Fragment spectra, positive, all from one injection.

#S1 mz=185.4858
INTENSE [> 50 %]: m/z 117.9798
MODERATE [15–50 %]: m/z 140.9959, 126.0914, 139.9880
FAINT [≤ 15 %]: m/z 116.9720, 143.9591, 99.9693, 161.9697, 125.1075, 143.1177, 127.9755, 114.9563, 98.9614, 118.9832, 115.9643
Unassigned. tR 836 s. Energy setting: 35.

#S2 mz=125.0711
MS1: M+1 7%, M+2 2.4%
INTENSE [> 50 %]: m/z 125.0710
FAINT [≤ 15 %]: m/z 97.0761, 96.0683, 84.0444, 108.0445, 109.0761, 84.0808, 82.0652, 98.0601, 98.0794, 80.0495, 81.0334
Ion C6H9N2O+, likely [M+H]+ of C6H8N2O; structure open. (p = 0.86). tR 857 s. Energy setting: 35.
Peak assignments: 80.0495 = C5H6N+ (loss of CH3NO); 82.0652 = C5H8N+ (loss of HNCO); 84.0444 = C4H6NO+ (loss of C2H3N); 97.0761 = C5H9N2+ (loss of CO); 98.0601 = C5H8NO+ (loss of HCN); 108.0445 = C6H6NO+ (loss of NH3); 125.0710 = C6H9N2O+ (precursor)

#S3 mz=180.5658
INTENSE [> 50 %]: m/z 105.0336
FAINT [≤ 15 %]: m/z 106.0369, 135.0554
No annotation. tR 857 s. Energy setting: 35.

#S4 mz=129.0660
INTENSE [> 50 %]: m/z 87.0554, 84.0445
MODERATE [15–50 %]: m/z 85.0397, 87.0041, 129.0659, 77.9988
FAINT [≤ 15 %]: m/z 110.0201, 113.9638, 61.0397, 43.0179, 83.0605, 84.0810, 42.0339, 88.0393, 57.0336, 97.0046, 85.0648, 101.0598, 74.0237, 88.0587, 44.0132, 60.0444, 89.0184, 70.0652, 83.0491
Composition C5H9N2O2+; not identified further. (p = 0.99). tR 850 s. Energy setting: 35.
Peak assignments: 42.0339 = C2H4N+ (loss of C3H5NO2); 43.0179 = C2H3O+ (loss of C3H6N2O); 57.0336 = C3H5O+ (loss of C2H4N2O); 74.0237 = C2H4NO2+ (loss of C3H5N); 83.0605 = C4H7N2+ (loss of CH2O2); 84.0445 = C4H6NO+ (loss of CH3NO); 85.0397 = C3H5N2O+ (loss of C2H4O); 87.0554 = C3H7N2O+ (loss of C2H2O); 88.0393 = C3H6NO2+ (loss of C2H3N); 129.0659 = C5H9N2O2+ (precursor)

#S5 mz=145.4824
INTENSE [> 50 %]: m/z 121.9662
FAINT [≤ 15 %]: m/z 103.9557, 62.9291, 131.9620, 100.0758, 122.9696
No confident match or formula. tR 843 s. Energy setting: 35.

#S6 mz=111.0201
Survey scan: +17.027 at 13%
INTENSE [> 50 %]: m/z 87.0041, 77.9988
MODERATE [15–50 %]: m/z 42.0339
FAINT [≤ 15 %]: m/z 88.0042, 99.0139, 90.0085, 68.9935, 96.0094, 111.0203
No annotation. tR 848 s. Energy setting: 35.

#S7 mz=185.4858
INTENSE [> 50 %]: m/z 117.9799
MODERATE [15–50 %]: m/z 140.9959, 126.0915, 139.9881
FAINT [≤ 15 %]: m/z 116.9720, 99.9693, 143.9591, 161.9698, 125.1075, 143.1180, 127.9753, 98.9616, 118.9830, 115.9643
Unknown. tR 793 s. Energy setting: 35.

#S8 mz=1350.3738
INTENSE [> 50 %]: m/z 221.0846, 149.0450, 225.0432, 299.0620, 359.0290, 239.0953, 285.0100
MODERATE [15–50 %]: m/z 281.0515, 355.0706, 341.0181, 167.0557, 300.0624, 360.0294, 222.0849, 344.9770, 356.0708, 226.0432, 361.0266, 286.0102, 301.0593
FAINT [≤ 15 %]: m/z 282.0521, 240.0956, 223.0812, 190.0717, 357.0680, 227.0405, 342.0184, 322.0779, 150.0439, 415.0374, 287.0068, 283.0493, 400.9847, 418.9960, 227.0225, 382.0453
No confident match or formula. tR 770 s. Energy setting: 35.

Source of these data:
MS platform: Thermo Orbitrap Exploris 480
Run type: pooled QC
Sample metadata: sample source: Solvent Mixture; chromatography: Reversed phase; ACQUITY UPLC HSS C18 (100 x 2.1mm,1.8um)
Study: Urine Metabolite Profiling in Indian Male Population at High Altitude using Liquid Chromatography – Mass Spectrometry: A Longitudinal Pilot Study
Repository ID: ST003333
